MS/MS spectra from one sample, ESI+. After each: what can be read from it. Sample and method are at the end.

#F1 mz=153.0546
mass_to_charge: 65.0385, i: 9.4, ion: C5H5+ loss of C3H4O3 / mass_to_charge: 70.9416, i: 68.9 / mass_to_charge: 77.0384, i: 15.6, ion: C6H5+ loss of C2H4O3 / mass_to_charge: 79.0541, i: 91.8, ion: C6H7+ loss of C2H2O3 / mass_to_charge: 88.9522, i: 32.9 / mass_to_charge: 89.0384, i: 18.3, ion: C7H5+ loss of CH2O2 + H2O / mass_to_charge: 95.0490, i: 46.8, ion: C6H7O+ loss of C2H2O2 / mass_to_charge: 107.0490, i: 100.0, ion: C7H7O+ loss of CH2O2 / mass_to_charge: 129.9854, i: 8.5 / mass_to_charge: 135.0440, i: 8.1, ion: C8H7O2+ loss of H2O
Interpretation: Likely formula C8H8O3 ([M+H]+, ion C8H9O3+). It comes off at 3.2 min.
Chance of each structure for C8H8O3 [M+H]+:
- 2',3'-Dihydroxyacetophenone, CC(=O)c1cccc(O)c1O, p=29%
- 2',4'-dihydroxyacetophenone, CC(=O)c1ccc(O)cc1O, p=16%
- 2,6-dihydroxyacetophenone, CC(=O)c1c(O)cccc1O, p=5%
- 3',4'-Dihydroxyacetophenone, CC(=O)c1ccc(O)c(O)c1, p=4%
- 5-acetyl-6-methylpyran-2-one, CC(=O)c1ccc(=O)oc1C, p=4%
- none of these, p=42%

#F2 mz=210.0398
mass_to_charge: 68.0128, i: 22.4, ion: C3H2NO+ / mass_to_charge: 80.0491, i: 19.0, ion: C5H6N+ / mass_to_charge: 81.0331, i: 19.6, ion: C5H5O+ / mass_to_charge: 98.0597, i: 12.1 / mass_to_charge: 108.0441, i: 46.9, ion: C6H6NO+ / mass_to_charge: 109.0281, i: 7.7, ion: C6H5O2+ / mass_to_charge: 126.0547, i: 64.7, ion: C6H8NO2+ loss of C3O3 / mass_to_charge: 136.0391, i: 100.0, ion: C7H6NO2+ loss of C2H2O3 / mass_to_charge: 154.0497, i: 14.3, ion: C7H8NO3+ loss of C2O2 / mass_to_charge: 164.0341, i: 36.0, ion: C8H6NO3+ loss of CH2O2
Interpretation: Likely formula C9H7NO5 ([M+H]+, ion C9H8NO5+). It comes off at 3.2 min.

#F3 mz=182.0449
mass_to_charge: 68.0129, i: 13.5, ion: C3H2NO+ / mass_to_charge: 80.0493, i: 54.7, ion: C5H6N+ / mass_to_charge: 81.0333, i: 55.6, ion: C5H5O+ / mass_to_charge: 98.0599, i: 23.1, ion: C5H8NO+ loss of C3O3 / mass_to_charge: 108.0442, i: 90.3, ion: C6H6NO+ loss of C2H2O3 / mass_to_charge: 109.0283, i: 13.4, ion: C6H5O2+ loss of C2H3NO2 / mass_to_charge: 124.0393, i: 16.0, ion: C6H6NO2+ loss of C2H2O2 / mass_to_charge: 126.0548, i: 100.0, ion: C6H8NO2+ loss of C2O2 / mass_to_charge: 136.0393, i: 35.5, ion: C7H6NO2+ loss of CH2O2 / mass_to_charge: 154.0499, i: 14.2, ion: C7H8NO3+ loss of CO
Interpretation: Likely formula C8H7NO4 ([M+H]+, ion C8H8NO4+). It comes off at 3.2 min.
Chance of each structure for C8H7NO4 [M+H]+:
- O=C1Nc2ccc(O)cc2OC1O, p=23%
- none of these, p=77%

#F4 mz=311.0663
mass_to_charge: 96.0444, i: 47.2 / mass_to_charge: 148.0394, i: 100.0, ion: C8H6NO2+ / mass_to_charge: 209.0712, i: 44.4, ion: C13H9N2O+ / mass_to_charge: 210.0552, i: 51.3, ion: C13H8NO2+ / mass_to_charge: 227.0818, i: 51.1, ion: C13H11N2O2+ loss of C3O3 / mass_to_charge: 237.0662, i: 58.4, ion: C14H9N2O2+ loss of C2H2O3 / mass_to_charge: 238.0500, i: 62.5, ion: C14H8NO3+ loss of C2H3NO2 / mass_to_charge: 255.0766, i: 33.6, ion: C14H11N2O3+ loss of C2O2 / mass_to_charge: 265.0609, i: 44.1, ion: C15H9N2O3+ loss of CH2O2 / mass_to_charge: 269.0560, i: 32.9, ion: C14H9N2O4+ loss of C2H2O
Interpretation: Likely formula C16H10N2O5 ([M+H]+, ion C16H11N2O5+). It comes off at 3.2 min.

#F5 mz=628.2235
mass_to_charge: 85.0279, i: 9.4, ion: C4H5O2+ / mass_to_charge: 97.0279, i: 3.1 / mass_to_charge: 127.0385, i: 3.1 / mass_to_charge: 136.0751, i: 3.5 / mass_to_charge: 152.0700, i: 5.4, ion: C8H10NO2+ / mass_to_charge: 258.1121, i: 10.3, ion: C15H16NO3+ / mass_to_charge: 286.1075, i: 15.3, ion: C16H16NO4+ / mass_to_charge: 304.1180, i: 100.0, ion: C16H18NO5+ / mass_to_charge: 346.1271, i: 3.3 / mass_to_charge: 466.1706, i: 7.7, ion: C22H28NO10+
Interpretation: Likely formula C28H37NO15 ([M+H]+, ion C28H38NO15+). It comes off at 3.3 min.

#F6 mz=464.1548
mass_to_charge: 71.0488, i: 20.1, ion: C4H7O+ / mass_to_charge: 85.0280, i: 38.3, ion: C4H5O2+ / mass_to_charge: 162.0543, i: 8.1, ion: C9H8NO2+ / mass_to_charge: 220.0758, i: 11.6, ion: C15H10NO+ / mass_to_charge: 238.0861, i: 19.5, ion: C15H12NO2+ / mass_to_charge: 248.0706, i: 62.1, ion: C16H10NO2+ / mass_to_charge: 256.0965, i: 6.3, ion: C15H14NO3+ / mass_to_charge: 266.0811, i: 100.0, ion: C16H12NO3+ / mass_to_charge: 284.0920, i: 31.0, ion: C16H14NO4+ / mass_to_charge: 302.1020, i: 12.9, ion: C16H16NO5+
Interpretation: Ion formula C22H26NO10+; adduct and structure open. It comes off at 3.3 min.

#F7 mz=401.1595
mass_to_charge: 69.0333, i: 6.6, ion: C4H5O+ / mass_to_charge: 81.0334, i: 3.9 / mass_to_charge: 85.0282, i: 13.9, ion: C4H5O2+ / mass_to_charge: 91.0539, i: 19.7, ion: C7H7+ / mass_to_charge: 97.0282, i: 6.6, ion: C5H5O2+ / mass_to_charge: 119.0490, i: 9.1, ion: C8H7O+ / mass_to_charge: 137.0596, i: 100.0, ion: C8H9O2+ / mass_to_charge: 167.0699, i: 6.9, ion: C9H11O3+ / mass_to_charge: 279.0669, i: 3.5 / mass_to_charge: 357.1138, i: 4.6
Interpretation: Tentative composition C22H25O7+. It comes off at 3.3 min.

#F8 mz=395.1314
mass_to_charge: 185.0418, i: 16.1, ion: C6H10NaO5+ / mass_to_charge: 200.7713, i: 3.0 / mass_to_charge: 217.0476, i: 3.6, ion: C10H10NaO4+ / mass_to_charge: 232.0706, i: 100.0, ion: C11H13NaO4+• / mass_to_charge: 233.0781, i: 27.7, ion: C11H14NaO4+ / mass_to_charge: 250.8735, i: 2.8 / mass_to_charge: 364.1112, i: 3.6 / mass_to_charge: 395.1319, i: 5.3, ion: C17H24NaO9+ (precursor)
Interpretation: Level 2: Syringin | C17H24O9 | [M+Na]+ | c1(C=CCO)cc(OC)c(OC2OC(CO)C(O)C(O)C2O)c(OC)c1 Regioisomers cannot be ruled out by MS2. Class: Organooxygen compounds. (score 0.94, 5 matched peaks). It comes off at 3.3 min.

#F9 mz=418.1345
mass_to_charge: 69.0333, i: 22.2, ion: C4H5O+ / mass_to_charge: 85.0281, i: 62.9, ion: C4H5O2+ / mass_to_charge: 97.0282, i: 24.6, ion: C5H5O2+ / mass_to_charge: 105.0181, i: 23.6, ion: C3H5O4+ / mass_to_charge: 109.0281, i: 28.3, ion: C6H5O2+ / mass_to_charge: 123.0439, i: 47.2, ion: C7H7O2+ / mass_to_charge: 127.0388, i: 30.0, ion: C6H7O3+ / mass_to_charge: 135.0439, i: 57.5, ion: C8H7O2+ / mass_to_charge: 137.0596, i: 100.0, ion: C8H9O2+ / mass_to_charge: 153.0545, i: 21.8, ion: C8H9O3+
Interpretation: Likely formula C17H20O11 ([M+NH4]+, ion C17H24NO11+). It comes off at 3.3 min.
Chance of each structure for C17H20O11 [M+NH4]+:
- O=C(O)CC(=O)OCC1OC2OCC(c3ccc(O)c(O)c3)OC2C(O)C1O (in silico), p=14%
- none of these, p=86%

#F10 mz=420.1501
mass_to_charge: 69.0333, i: 22.9, ion: C4H5O+ / mass_to_charge: 81.0334, i: 20.3, ion: C5H5O+ / mass_to_charge: 85.0282, i: 100.0, ion: C4H5O2+ / mass_to_charge: 87.0074, i: 29.9, ion: C3H3O3+ / mass_to_charge: 97.0281, i: 31.3, ion: C5H5O2+ / mass_to_charge: 105.0182, i: 31.8, ion: C3H5O4+ / mass_to_charge: 109.0283, i: 36.2, ion: C6H5O2+ / mass_to_charge: 127.0389, i: 37.9, ion: C6H7O3+ / mass_to_charge: 137.0597, i: 32.5, ion: C8H9O2+ / mass_to_charge: 159.0288, i: 18.9, ion: C6H7O5+
Interpretation: Likely formula C17H22O11 ([M+NH4]+, ion C17H26NO11+). It comes off at 3.3 min.
Chance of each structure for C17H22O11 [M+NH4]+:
- O=C(O)CC(=O)OCC1OC(OCCc2ccc(O)c(O)c2)C(O)C(O)C1O (in silico), p=13%
- none of these, p=87%

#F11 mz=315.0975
mass_to_charge: 91.0540, i: 78.7, ion: C7H7+ / mass_to_charge: 119.0490, i: 70.1, ion: C8H7O+ / mass_to_charge: 120.0568, i: 13.7, ion: C8H8O+• / mass_to_charge: 137.0596, i: 72.6, ion: C8H9O2+ / mass_to_charge: 150.0185, i: 49.4, ion: C7H4NO3+ / mass_to_charge: 162.0184, i: 75.7 / mass_to_charge: 224.0706, i: 11.6, ion: C14H10NO2+ loss of C2H5NO3 / mass_to_charge: 242.0807, i: 13.5, ion: C14H12NO3+ loss of C2H3NO2 / mass_to_charge: 270.0760, i: 20.4, ion: C15H12NO4+ loss of CH3NO / mass_to_charge: 298.0709, i: 100.0, ion: C16H12NO5+ loss of NH3
Interpretation: Ion formula C16H15N2O5+; adduct and structure open. It comes off at 3.3 min.

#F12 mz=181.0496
mass_to_charge: 65.0384, i: 100.0, ion: C5H5+ / mass_to_charge: 67.0540, i: 31.4, ion: C5H7+ / mass_to_charge: 82.0411, i: 39.5 / mass_to_charge: 85.0282, i: 45.1, ion: C4H5O2+ loss of C5H4O2 / mass_to_charge: 95.0489, i: 19.1, ion: C6H7O+ loss of C3H2O3 / mass_to_charge: 97.0646, i: 11.3, ion: C6H9O+ loss of C3O3 / mass_to_charge: 108.0203, i: 15.9, ion: C6H4O2+• / mass_to_charge: 110.0360, i: 19.5, ion: C6H6O2+• / mass_to_charge: 111.0438, i: 9.6, ion: C6H7O2+ loss of C3H2O2 / mass_to_charge: 123.0074, i: 9.4
Interpretation: Ion formula C9H9O4+; adduct and structure open. Class: Benzene and substituted derivatives. It comes off at 3.4 min.

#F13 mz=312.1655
mass_to_charge: 61.0283, i: 13.0, ion: C2H5O2+ / mass_to_charge: 69.0332, i: 19.1, ion: C4H5O+ / mass_to_charge: 69.0696, i: 7.9, ion: C5H9+ / mass_to_charge: 81.0331, i: 7.8, ion: C5H5O+ / mass_to_charge: 85.0282, i: 100.0, ion: C4H5O2+ / mass_to_charge: 87.0802, i: 10.4, ion: C5H11O+ / mass_to_charge: 97.0283, i: 27.2, ion: C5H5O2+ / mass_to_charge: 109.0285, i: 12.6, ion: C6H5O2+ / mass_to_charge: 127.0389, i: 13.2, ion: C6H7O3+ / mass_to_charge: 137.0230, i: 7.0, ion: C7H5O3+
Interpretation: Likely formula C12H22O8 ([M+NH4]+, ion C12H26NO8+). It comes off at 3.4 min.

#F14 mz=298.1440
mass_to_charge: 58.0650, i: 16.5, ion: C3H8N+ / mass_to_charge: 85.9952, i: 2.9 / mass_to_charge: 107.0490, i: 36.7, ion: C7H7O+ / mass_to_charge: 121.0647, i: 7.8, ion: C8H9O+ / mass_to_charge: 146.0363, i: 5.3 / mass_to_charge: 146.0968, i: 4.3, ion: C10H12N+ / mass_to_charge: 176.0709, i: 6.1, ion: C10H10NO2+ / mass_to_charge: 177.0784, i: 6.4 / mass_to_charge: 191.0940, i: 100.0, ion: C11H13NO2+• / mass_to_charge: 192.1017, i: 32.4, ion: C11H14NO2+
Interpretation: Likely formula C18H20NO3 ([M]+, ion C18H20NO3+). It comes off at 3.5 min.
Chance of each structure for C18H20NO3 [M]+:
- C[N+]1(C)C=Cc2cc(O)c(O)cc2C1Cc1ccc(O)cc1, p=50%
- none of these, p=50%

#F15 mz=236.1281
mass_to_charge: 162.0548, i: 16.2, ion: C9H8NO2+ loss of C4H10O / mass_to_charge: 162.0911, i: 15.7, ion: C10H12NO+ loss of C3H6O2 / mass_to_charge: 190.0861, i: 37.3, ion: C11H12NO2+ loss of C2H6O / mass_to_charge: 190.1225, i: 24.8, ion: C12H16NO+ loss of CH2O2 / mass_to_charge: 191.0939, i: 56.4, ion: C11H13NO2+• / mass_to_charge: 192.0653, i: 45.6, ion: C10H10NO3+ loss of C3H8 / mass_to_charge: 207.0888, i: 26.7, ion: C11H13NO3+• / mass_to_charge: 220.0968, i: 100.0, ion: C12H14NO3+ loss of CH4 / mass_to_charge: 221.1047, i: 78.8, ion: C12H15NO3+• / mass_to_charge: 236.1280, i: 18.5, ion: C13H18NO3+ (precursor)
Interpretation: Ion formula C13H18NO3+; adduct and structure open. It comes off at 3.5 min.

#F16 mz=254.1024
mass_to_charge: 96.0446, i: 6.3, ion: C5H6NO+ / mass_to_charge: 108.0442, i: 13.4, ion: C6H6NO+ / mass_to_charge: 121.0647, i: 63.9, ion: C8H9O+ / mass_to_charge: 124.0391, i: 81.0, ion: C6H6NO2+ / mass_to_charge: 126.0551, i: 11.6, ion: C6H8NO2+ / mass_to_charge: 152.0341, i: 100.0, ion: C7H6NO3+ / mass_to_charge: 152.0708, i: 8.1, ion: C8H10NO2+ / mass_to_charge: 164.0338, i: 7.6, ion: C8H6NO3+ loss of C4H10O2 / mass_to_charge: 180.0291, i: 24.8, ion: C8H6NO4+ loss of C4H10O / mass_to_charge: 181.0497, i: 6.8, ion: C9H9O4+ loss of C3H7NO
Interpretation: Ion formula C12H16NO5+; adduct and structure open. It comes off at 3.6 min.

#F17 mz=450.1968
mass_to_charge: 69.0334, i: 5.0, ion: C4H5O+ / mass_to_charge: 71.0490, i: 27.4, ion: C4H7O+ / mass_to_charge: 85.0282, i: 12.6, ion: C4H5O2+ / mass_to_charge: 89.0595, i: 100.0, ion: C4H9O2+ / mass_to_charge: 97.0283, i: 24.3, ion: C5H5O2+ / mass_to_charge: 109.0283, i: 8.0, ion: C6H5O2+ / mass_to_charge: 127.0389, i: 10.9, ion: C6H7O3+ / mass_to_charge: 137.0599, i: 7.4, ion: C8H9O2+ / mass_to_charge: 145.0496, i: 5.9, ion: C6H9O4+ / mass_to_charge: 245.0814, i: 7.1, ion: C14H13O4+
Interpretation: Likely formula C19H28O11 ([M+NH4]+, ion C19H32NO11+). It comes off at 3.6 min.

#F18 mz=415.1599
mass_to_charge: 85.0280, i: 46.4, ion: C4H5O2+ / mass_to_charge: 89.0594, i: 30.7, ion: C4H9O2+ / mass_to_charge: 137.0594, i: 35.5, ion: C8H9O2+ / mass_to_charge: 151.0752, i: 19.3, ion: C9H11O2+ / mass_to_charge: 161.0596, i: 24.9, ion: C10H9O2+ / mass_to_charge: 165.0545, i: 100.0, ion: C9H9O3+ / mass_to_charge: 175.0755, i: 33.1, ion: C11H11O2+ / mass_to_charge: 191.0702, i: 28.5, ion: C11H11O3+ / mass_to_charge: 203.0704, i: 45.0, ion: C12H11O3+ / mass_to_charge: 245.0810, i: 31.7
Interpretation: Likely formula C19H26O10 ([M+H]+, ion C19H27O10+). It comes off at 3.6 min.

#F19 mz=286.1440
mass_to_charge: 107.0487, i: 100.0, ion: C7H7O+ hydroxybenzyl / mass_to_charge: 115.0540, i: 3.1, ion: C9H7+ / mass_to_charge: 137.0595, i: 7.2, ion: C8H9O2+ / mass_to_charge: 143.0489, i: 10.0, ion: C10H7O+ / mass_to_charge: 145.0645, i: 7.4, ion: C10H9O+ / mass_to_charge: 151.0752, i: 2.4 / mass_to_charge: 175.0754, i: 13.2, ion: C11H11O2+ / mass_to_charge: 209.0962, i: 5.2, ion: C15H13O+ loss of C2H7NO2 / mass_to_charge: 237.0911, i: 5.4, ion: C16H13O2+ loss of CH7NO / mass_to_charge: 269.1171, i: 2.4, ion: C17H17O3+ loss of NH3
Interpretation: Coclaurine, C17H19NO3, [M+H]+, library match (level 2). SMILES COc1cc2c(cc1O)C(Cc1ccc(O)cc1)NCC2 No standard was run, so an isomer is possible. It comes off at 3.7 min.

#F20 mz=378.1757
mass_to_charge: 85.0283, i: 3.8 / mass_to_charge: 97.0282, i: 1.5 / mass_to_charge: 107.0491, i: 1.4 / mass_to_charge: 135.0441, i: 9.7, ion: C8H7O2+ / mass_to_charge: 151.0390, i: 1.2 / mass_to_charge: 152.0468, i: 33.8, ion: C8H8O3+• / mass_to_charge: 153.0545, i: 30.8, ion: C8H9O3+ / mass_to_charge: 163.0752, i: 5.3, ion: C10H11O2+ / mass_to_charge: 181.0859, i: 100.0, ion: C10H13O3+ / mass_to_charge: 205.0854, i: 1.3
Interpretation: Likely formula C16H24O9 ([M+NH4]+, ion C16H28NO9+). It comes off at 3.7 min.

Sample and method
Organism or sample type: Piper
Instrument: Orbitrap ID-X
Preparation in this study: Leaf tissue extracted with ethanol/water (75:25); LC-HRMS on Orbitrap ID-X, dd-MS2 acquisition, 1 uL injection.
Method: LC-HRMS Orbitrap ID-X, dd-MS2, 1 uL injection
Material: leaf
Extract: ethanol/water 75:25
Study: Piper Plants LC-HRMS Screening
Tags: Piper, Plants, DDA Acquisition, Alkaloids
